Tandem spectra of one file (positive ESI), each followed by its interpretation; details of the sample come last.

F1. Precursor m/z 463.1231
strong (>30%): 343.0810 [C18H15O7+] 427.1022 [C22H19O9+ (2 H2O lost)] 445.1127 [C22H21O10+ (H2O lost)] 463.1232 [C22H23O11+ precursor]
medium (5-30%): 313.0702 [C17H13O6+] 325.0703 [C18H13O6+] 367.0811 [C20H15O7+ (C2H8O4 lost)] 373.0913 [C19H17O8+ (C3H6O3 lost)] 381.0968 [C21H17O7+ (CH6O4 lost)] 397.0914 [C21H17O8+ (CH6O3 lost)] 409.0920 [C22H17O8+ (3 H2O lost)]
weak (<5%): 217.0491 301.0708 327.0869 341.0669 353.1027 [C20H17O6+] 355.0804 385.0917
Annotation: Composition C22H23O11+; not identified further. Class: Flavonoids. Estimated probability 1.00. Eluted at 4.6 min.

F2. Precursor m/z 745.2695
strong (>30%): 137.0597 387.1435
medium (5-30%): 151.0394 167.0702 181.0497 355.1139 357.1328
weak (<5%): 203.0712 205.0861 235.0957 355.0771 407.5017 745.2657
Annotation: Not annotated. Eluted at 4.6 min.

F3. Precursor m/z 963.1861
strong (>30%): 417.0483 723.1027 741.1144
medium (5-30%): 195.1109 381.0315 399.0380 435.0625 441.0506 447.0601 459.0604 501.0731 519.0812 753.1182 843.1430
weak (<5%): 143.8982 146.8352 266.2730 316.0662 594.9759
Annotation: Unassigned. Eluted at 4.6 min.

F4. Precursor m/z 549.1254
strong (>30%): 325.0704 [C18H13O6+] 343.0811 [C18H15O7+] 385.0913 [C20H17O8+] 429.0814 [C21H17O10+] 445.1120 [C22H21O10+] 505.1337 [C24H25O12+ (CO2 lost)] 549.1235 [C25H25O14+ precursor]
medium (5-30%): 301.0705 [C16H13O6+] 313.0701 [C17H13O6+] 367.0816 [C20H15O7+] 397.0923 [C21H17O8+] 409.0926 [C22H17O8+] 427.1026 [C22H19O9+] 487.1232 [C24H23O11+ (CH2O3 lost)] 531.1135 [C25H23O13+ (H2O lost)]
weak (<5%): 85.0289 [C4H5O2+] 127.0390 [C6H7O3+] 151.0388 [C8H7O3+] 167.0699 [C9H11O3+] 191.0699 [C11H11O3+] 381.0967 [C21H17O7+] 521.0849
Annotation: Ion C25H25O14+, likely [M+H]+ of C25H24O14; structure open. Class: Flavonoids. Estimated probability 1.00. Eluted at 4.6 min.

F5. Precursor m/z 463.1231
strong (>30%): 343.0810 [C18H15O7+] 427.1022 [C22H19O9+ (2 H2O lost)] 445.1127 [C22H21O10+ (H2O lost)] 463.1233 [C22H23O11+ precursor]
medium (5-30%): 313.0703 [C17H13O6+] 325.0699 [C18H13O6+] 367.0811 [C20H15O7+ (C2H8O4 lost)] 373.0913 [C19H17O8+ (C3H6O3 lost)] 381.0966 [C21H17O7+ (CH6O4 lost)] 397.0917 [C21H17O8+ (CH6O3 lost)] 409.0920 [C22H17O8+ (3 H2O lost)]
weak (<5%): 217.0491 301.0696 341.0642 353.1009 [C20H17O6+] 385.0913
Annotation: Composition C22H23O11+; not identified further. Class: Flavonoids. Estimated probability 1.00. Eluted at 4.6 min.

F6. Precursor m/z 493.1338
strong (>30%): 325.0705 [C18H13O6+] 355.0809 [C19H15O7+] 379.0810 [C21H15O7+] 421.0916 [C23H17O8+ (H8O4 lost)] 439.1023 [C23H19O9+ (3 H2O lost)] 457.1127 [C23H21O10+ (2 H2O lost)]
medium (5-30%): 365.1021 [C21H17O6+] 409.0916 [C22H17O8+ (CH8O4 lost)] 475.1231 [C23H23O11+ (H2O lost)]
weak (<5%): 137.0596 391.0796 393.0951
Annotation: Composition C23H25O12+; not identified further. Estimated probability 1.00. Eluted at 4.6 min.

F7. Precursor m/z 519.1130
strong (>30%): 295.0600 [C17H11O5+] 313.0705 [C17H13O6+] 519.1138 [C24H23O13+ precursor]
medium (5-30%): 271.0605 [C15H11O5+] 283.0598 [C16H11O5+] 337.0704 [C19H13O6+] 343.0804 [C18H15O7+] 351.0855 [C20H15O6+] 361.0705 [C21H13O6+] 379.0805 [C21H15O7+] 397.0914 [C21H17O8+] 415.1015 [C21H19O9+] 439.1016 [C23H19O9+ (CH4O4 lost)] 457.1132 [C23H21O10+ (CH2O3 lost)] 483.0927 [C24H19O11+ (2 H2O lost)] 501.1038 [C24H21O12+ (H2O lost)]
weak (<5%): 137.0596 311.0546 [C17H11O6+] 325.0706 355.0806 399.0711 475.1242 [C23H23O11+ (CO2 lost)]
Annotation: Composition C24H23O13+; not identified further. Estimated probability 1.00. Eluted at 4.6 min.

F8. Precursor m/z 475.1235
strong (>30%): 325.0705 [C18H13O6+] 355.0813 [C19H15O7+] 379.0809 [C21H15O7+ (C2H8O4 lost)] 421.0915 [C23H17O8+ (3 H2O lost)] 439.1025 [C23H19O9+ (2 H2O lost)]
medium (5-30%): 313.0710 [C17H13O6+] 365.1023 [C21H17O6+] 409.0912 [C22H17O8+ (CH6O3 lost)] 457.1118 [C23H21O10+ (H2O lost)]
weak (<5%): 351.0858 [C20H15O6+] 391.0818 [C22H15O7+ (CH8O4 lost)] 393.0958 [C22H17O7+ (CH6O4 lost)]
Annotation: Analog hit: Swertiajaponin | COc1cc2oc(-c3ccc(O)c(O)c3)cc(=O)c2c(O)c1C1OC(CO)C(O)C(O)C1O | [M+H]+ | delta +12.0000 | +C. Ion C23H23O11+, neutral C23H22O11. The link is tentative. Eluted at 4.7 min.

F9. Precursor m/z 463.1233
strong (>30%): 343.0810 [C18H15O7+] 427.1021 [C22H19O9+ (2 H2O lost)] 445.1128 [C22H21O10+ (H2O lost)] 463.1233 [C22H23O11+ precursor]
medium (5-30%): 313.0705 [C17H13O6+] 325.0700 [C18H13O6+] 367.0811 [C20H15O7+ (C2H8O4 lost)] 373.0916 [C19H17O8+ (C3H6O3 lost)] 381.0964 [C21H17O7+ (CH6O4 lost)] 397.0916 [C21H17O8+ (CH6O3 lost)] 409.0919 [C22H17O8+ (3 H2O lost)]
weak (<5%): 217.0494 301.0700 341.0643 353.1023 [C20H17O6+] 355.0800 385.0904 [C20H17O8+ (C2H6O3 lost)]
Annotation: Composition C22H23O11+; not identified further. Class: Flavonoids. Estimated probability 1.00. Eluted at 4.7 min.

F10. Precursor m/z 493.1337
strong (>30%): 325.0705 [C18H13O6+] 355.0810 [C19H15O7+] 379.0811 [C21H15O7+] 421.0915 [C23H17O8+ (H8O4 lost)] 439.1023 [C23H19O9+ (3 H2O lost)] 457.1129 [C23H21O10+ (2 H2O lost)]
medium (5-30%): 365.1020 [C21H17O6+] 409.0917 [C22H17O8+ (CH8O4 lost)] 475.1234 [C23H23O11+ (H2O lost)]
weak (<5%): 391.0805 393.0945
Annotation: Composition C23H25O12+; not identified further. Estimated probability 1.00. Eluted at 4.7 min.

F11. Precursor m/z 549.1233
strong (>30%): 325.0705 [C18H13O6+] 385.0913 [C20H17O8+] 429.0816 [C21H17O10+] 445.1128 [C22H21O10+] 505.1338 [C24H25O12+ (CO2 lost)] 549.1237 [C25H25O14+ precursor]
medium (5-30%): 127.0390 [C6H7O3+] 301.0703 [C16H13O6+] 313.0702 [C17H13O6+] 343.0811 [C18H15O7+] 367.0811 [C20H15O7+] 397.0914 [C21H17O8+] 409.0922 [C22H17O8+] 427.1022 [C22H19O9+] 487.1235 [C24H23O11+ (CH2O3 lost)] 531.1135 [C25H23O13+ (H2O lost)]
weak (<5%): 85.0289 [C4H5O2+] 151.0392 [C8H7O3+] 337.0708 341.0651 [C18H13O7+] 355.0812 [C19H15O7+] 381.0968 [C21H17O7+]
Annotation: Ion C25H25O14+, likely [M+H]+ of C25H24O14; structure open. Class: Flavonoids. Estimated probability 1.00. Eluted at 4.7 min.

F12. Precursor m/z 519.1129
strong (>30%): 295.0599 [C17H11O5+] 313.0703 [C17H13O6+] 519.1133 [C24H23O13+ precursor]
medium (5-30%): 283.0599 [C16H11O5+] 337.0704 [C19H13O6+] 343.0809 [C18H15O7+] 351.0859 [C20H15O6+] 361.0706 [C21H13O6+] 379.0811 [C21H15O7+] 397.0917 [C21H17O8+] 415.1017 [C21H19O9+] 439.1023 [C23H19O9+ (CH4O4 lost)] 457.1127 [C23H21O10+ (CH2O3 lost)] 483.0919 [C24H19O11+ (2 H2O lost)] 501.1028 [C24H21O12+ (H2O lost)]
weak (<5%): 103.0393 271.0599 [C15H11O5+] 311.0552 [C17H11O6+] 323.0911 325.0697 433.1135 475.1230 [C23H23O11+ (CO2 lost)]
Annotation: Composition C24H23O13+; not identified further. Estimated probability 1.00. Eluted at 4.7 min.

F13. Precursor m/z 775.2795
strong (>30%): 167.0703 [C9H11O3+] 181.0496 [C9H9O4+] 357.1335 [C20H21O6+] 385.1277 [C21H21O7+] 387.1436 [C21H23O7+] 417.1542 [C22H25O8+] 775.2829 [C38H47O17+ precursor]
medium (5-30%): 137.0598 [C8H9O2+] 147.0444 [C9H7O2+] 173.0599 [C11H9O2+] 205.0858 [C12H13O3+] 233.0802 [C13H13O4+] 235.0959 [C13H15O4+] 403.1383 [C21H23O8+] 415.1394 [C22H23O8+] 613.2293 [C32H37O12+]
weak (<5%): 85.0288 179.0701 [C10H11O3+] 191.0699 325.1073 [C19H17O5+] 397.1272 555.0503
Annotation: Composition C38H47O17+; not identified further. Class: Lignan glycosides. Estimated probability 0.97. Eluted at 4.7 min.

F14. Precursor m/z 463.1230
strong (>30%): 343.0810 [C18H15O7+] 427.1021 [C22H19O9+ (2 H2O lost)] 445.1127 [C22H21O10+ (H2O lost)] 463.1232 [C22H23O11+ precursor]
medium (5-30%): 313.0703 [C17H13O6+] 325.0702 [C18H13O6+] 367.0812 [C20H15O7+ (C2H8O4 lost)] 373.0916 [C19H17O8+ (C3H6O3 lost)] 381.0967 [C21H17O7+ (CH6O4 lost)] 397.0914 [C21H17O8+ (CH6O3 lost)] 409.0915 [C22H17O8+ (3 H2O lost)]
weak (<5%): 217.0496 301.0703 341.0644 353.1017 [C20H17O6+] 355.0809 385.0916
Annotation: Composition C22H23O11+; not identified further. Class: Flavonoids. Estimated probability 1.00. Eluted at 4.7 min.

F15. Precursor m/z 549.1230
strong (>30%): 325.0703 [C18H13O6+] 385.0914 [C20H17O8+] 429.0815 [C21H17O10+] 445.1130 [C22H21O10+] 505.1338 [C24H25O12+ (CO2 lost)] 549.1237 [C25H25O14+ precursor]
medium (5-30%): 127.0389 [C6H7O3+] 301.0701 [C16H13O6+] 313.0706 [C17H13O6+] 343.0810 [C18H15O7+] 367.0809 [C20H15O7+] 397.0921 [C21H17O8+] 409.0913 [C22H17O8+] 427.1021 [C22H19O9+] 487.1225 [C24H23O11+ (CH2O3 lost)] 531.1135 [C25H23O13+ (H2O lost)]
weak (<5%): 145.0493 151.0390 [C8H7O3+] 341.0651 355.0811 [C19H15O7+] 381.0966 463.1236
Annotation: Ion C25H25O14+, likely [M+H]+ of C25H24O14; structure open. Class: Flavonoids. Estimated probability 1.00. Eluted at 4.7 min.

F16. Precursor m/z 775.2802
strong (>30%): 167.0703 [C9H11O3+] 181.0495 [C9H9O4+] 385.1281 [C21H21O7+] 387.1440 [C21H23O7+] 417.1538 [C22H25O8+] 775.2808 [C38H47O17+ precursor]
medium (5-30%): 137.0599 [C8H9O2+] 173.0600 [C11H9O2+] 179.0704 [C10H11O3+] 205.0864 [C12H13O3+] 233.0808 [C13H13O4+] 235.0966 [C13H15O4+] 357.1332 [C20H21O6+] 403.1393 [C21H23O8+] 415.1381 [C22H23O8+] 613.2291 [C32H37O12+] 746.3376
weak (<5%): 147.0440 [C9H7O2+] 191.0701 [C11H11O3+] 234.0888 355.1155 670.5950
Annotation: Composition C38H47O17+; not identified further. Class: Lignan glycosides. Estimated probability 0.97. Eluted at 4.7 min.

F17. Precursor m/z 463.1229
strong (>30%): 343.0811 [C18H15O7+] 427.1023 [C22H19O9+ (2 H2O lost)] 445.1127 [C22H21O10+ (H2O lost)] 463.1233 [C22H23O11+ precursor]
medium (5-30%): 313.0703 [C17H13O6+] 325.0703 [C18H13O6+] 353.1020 [C20H17O6+] 367.0811 [C20H15O7+ (C2H8O4 lost)] 373.0912 [C19H17O8+ (C3H6O3 lost)] 381.0969 [C21H17O7+ (CH6O4 lost)] 397.0915 [C21H17O8+ (CH6O3 lost)] 409.0915 [C22H17O8+ (3 H2O lost)]
weak (<5%): 217.0493 301.0705 341.0648 355.0807 385.0932
Annotation: Composition C22H23O11+; not identified further. Class: Flavonoids. Estimated probability 1.00. Eluted at 4.7 min.

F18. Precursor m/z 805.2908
strong (>30%): 167.0703 [C9H11O3+] 181.0495 [C9H9O4+] 385.1277 [C21H21O7+] 643.2387 [C33H39O13+]
medium (5-30%): 173.0598 [C11H9O2+] 177.0551 [C10H9O3+] 195.0651 [C10H11O4+] 201.0545 [C12H9O3+] 205.0858 [C12H13O3+] 209.0809 [C11H13O4+] 233.0802 [C13H13O4+] 234.0877 [C13H14O4+•] 235.0966 [C13H15O4+] 357.1326 [C20H21O6+] 387.1432 [C21H23O7+] 397.1287 [C22H21O7+] 403.1376 [C21H23O8+] 415.1384 [C22H23O8+] 417.1530 [C22H25O8+] 805.2834 [C39H49O18+ precursor]
weak (<5%): 191.0696 [C11H11O3+] 416.1477
Annotation: Composition C39H49O18+; not identified further. Class: Lignan glycosides. Estimated probability 0.94. Eluted at 4.7 min.

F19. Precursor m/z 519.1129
strong (>30%): 283.0598 [C16H11O5+] 313.0704 [C17H13O6+] 397.0916 [C21H17O8+] 519.1132 [C24H23O13+ precursor]
medium (5-30%): 271.0598 [C15H11O5+] 295.0599 [C17H11O5+] 311.0549 [C17H11O6+] 337.0706 [C19H13O6+] 349.0702 [C20H13O6+] 351.0858 [C20H15O6+] 355.0804 [C19H15O7+] 361.0710 [C21H13O6+] 367.0812 [C20H15O7+] 379.0810 [C21H15O7+] 409.0916 [C22H17O8+] 415.1022 [C21H19O9+] 439.1026 [C23H19O9+ (CH4O4 lost)] 453.0811 [C23H17O10+ (CH6O3 lost)] 457.1129 [C23H21O10+ (CH2O3 lost)] 475.1234 [C23H23O11+ (CO2 lost)] 483.0917 [C24H19O11+ (2 H2O lost)] 501.1024 [C24H21O12+ (H2O lost)]
Annotation: Ion C24H23O13+, likely [M+H]+ of C24H22O13; structure open. Estimated probability 0.97. Eluted at 4.7 min.

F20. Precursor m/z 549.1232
strong (>30%): 325.0706 [C18H13O6+] 385.0918 [C20H17O8+] 429.0814 [C21H17O10+] 445.1125 [C22H21O10+] 505.1334 [C24H25O12+ (CO2 lost)] 549.1236 [C25H25O14+ precursor]
medium (5-30%): 127.0388 [C6H7O3+] 301.0703 [C16H13O6+] 313.0701 [C17H13O6+] 343.0807 [C18H15O7+] 367.0808 [C20H15O7+] 397.0929 [C21H17O8+] 409.0909 [C22H17O8+] 427.1024 [C22H19O9+] 487.1225 [C24H23O11+ (CH2O3 lost)] 531.1123 [C25H23O13+ (H2O lost)]
weak (<5%): 145.0498 [C6H9O4+] 329.0649 [C17H13O7+] 337.0703 [C19H13O6+] 341.0648 [C18H13O7+] 355.0809 [C19H15O7+] 381.0979 [C21H17O7+]
Annotation: Ion C25H25O14+, likely [M+H]+ of C25H24O14; structure open. Class: Flavonoids. Estimated probability 1.00. Eluted at 4.7 min.

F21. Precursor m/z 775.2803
strong (>30%): 167.0702 [C9H11O3+] 181.0494 [C9H9O4+] 385.1278 [C21H21O7+] 417.1538 [C22H25O8+]
medium (5-30%): 137.0596 [C8H9O2+] 147.0441 [C9H7O2+] 173.0598 [C11H9O2+] 179.0705 [C10H11O3+] 205.0859 [C12H13O3+] 233.0809 [C13H13O4+] 235.0960 [C13H15O4+] 357.1332 [C20H21O6+] 387.1429 [C21H23O7+] 403.1378 [C21H23O8+] 415.1350 613.2267 [C32H37O12+] 775.2791 [C38H47O17+ precursor]
weak (<5%): 85.0288 [C4H5O2+] 203.0699 353.1010 [C20H17O6+] 355.1176 [C20H19O6+] 397.1272 [C22H21O7+]
Annotation: Composition C38H47O17+; not identified further. Class: Lignan glycosides. Estimated probability 0.97. Eluted at 4.7 min.

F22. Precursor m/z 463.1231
strong (>30%): 343.0811 [C18H15O7+] 427.1023 [C22H19O9+ (2 H2O lost)] 445.1129 [C22H21O10+ (H2O lost)] 463.1233 [C22H23O11+ precursor]
medium (5-30%): 313.0705 [C17H13O6+] 325.0706 [C18H13O6+] 367.0810 [C20H15O7+ (C2H8O4 lost)] 373.0918 [C19H17O8+ (C3H6O3 lost)] 381.0968 [C21H17O7+ (CH6O4 lost)] 397.0916 [C21H17O8+ (CH6O3 lost)] 409.0917 [C22H17O8+ (3 H2O lost)]
weak (<5%): 217.0493 301.0702 341.0647 353.1010 [C20H17O6+] 355.0795 385.0917
Annotation: Composition C22H23O11+; not identified further. Class: Flavonoids. Estimated probability 1.00. Eluted at 4.7 min.

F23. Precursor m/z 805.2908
strong (>30%): 167.0702 [C9H11O3+] 181.0495 [C9H9O4+] 385.1277 [C21H21O7+] 643.2381 [C33H39O13+]
medium (5-30%): 173.0597 [C11H9O2+] 177.0546 [C10H9O3+] 205.0857 [C12H13O3+] 209.0811 [C11H13O4+] 221.0815 [C12H13O4+] 233.0807 [C13H13O4+] 234.0885 [C13H14O4+•] 235.0968 [C13H15O4+] 357.1327 [C20H21O6+] 387.1453 [C21H23O7+] 397.1277 [C22H21O7+] 403.1377 [C21H23O8+] 415.1382 [C22H23O8+] 416.1468 417.1549 [C22H25O8+] 805.2899 [C39H49O18+ precursor]
weak (<5%): 175.0749 [C11H11O2+] 201.0543 [C12H9O3+]
Annotation: Composition C39H49O18+; not identified further. Class: Lignan glycosides. Estimated probability 0.94. Eluted at 4.7 min.

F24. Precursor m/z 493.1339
strong (>30%): 343.0811 [C18H15O7+] 373.0917 [C19H17O8+] 439.1017 [C23H19O9+ (3 H2O lost)] 457.1127 [C23H21O10+ (2 H2O lost)] 475.1236 [C23H23O11+ (H2O lost)] 493.1335 [C23H25O12+ precursor]
medium (5-30%): 137.0598 [C8H9O2+] 313.0690 325.0705 [C18H13O6+] 331.0821 [C17H15O7+] 355.0809 [C19H15O7+] 379.0805 [C21H15O7+] 397.0919 [C21H17O8+ (C2H8O4 lost)] 401.0850 [C20H17O9+ (C3H8O3 lost)] 403.1027 [C20H19O9+ (C3H6O3 lost)] 409.0936 [C22H17O8+ (CH8O4 lost)] 411.1084 [C22H19O8+ (CH6O4 lost)] 421.0938 427.1029 [C22H19O9+ (CH6O3 lost)] 443.0983 [C22H19O10+ (CH6O2 lost)] 461.1075 [C22H21O11+ (CH4O lost)] 463.1235 [C22H23O11+ (CH2O lost)]
Annotation: Composition C23H25O12+; not identified further. Class: Flavonoids. Estimated probability 1.00. Eluted at 4.7 min.

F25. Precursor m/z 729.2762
strong (>30%): 153.0546 [C8H9O3+] 307.0962 [C19H15O4+] 339.1227 [C20H19O5+] 351.1224 [C21H19O5+]
medium (5-30%): 161.0594 [C10H9O2+] 167.0700 [C9H11O3+] 175.0751 [C11H11O2+] 229.0864 [C14H13O3+] 319.0969 [C20H15O4+] 323.1283 [C20H19O4+] 341.1379 [C20H21O5+] 353.1389 [C21H21O5+]
weak (<5%): 137.0603 [C8H9O2+] 189.0553 [C11H9O3+] 191.0713 309.1116 [C19H17O4+] 321.1118 367.4269 418.4842 499.1708 501.1804 670.0919
Annotation: Composition C37H45O15+; not identified further. Estimated probability 0.92. Eluted at 4.7 min.

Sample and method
Sample origin: Cytisus scoparius
Instrument: Orbitrap Fusion
Setting: botanical garden, adult live plants
Project: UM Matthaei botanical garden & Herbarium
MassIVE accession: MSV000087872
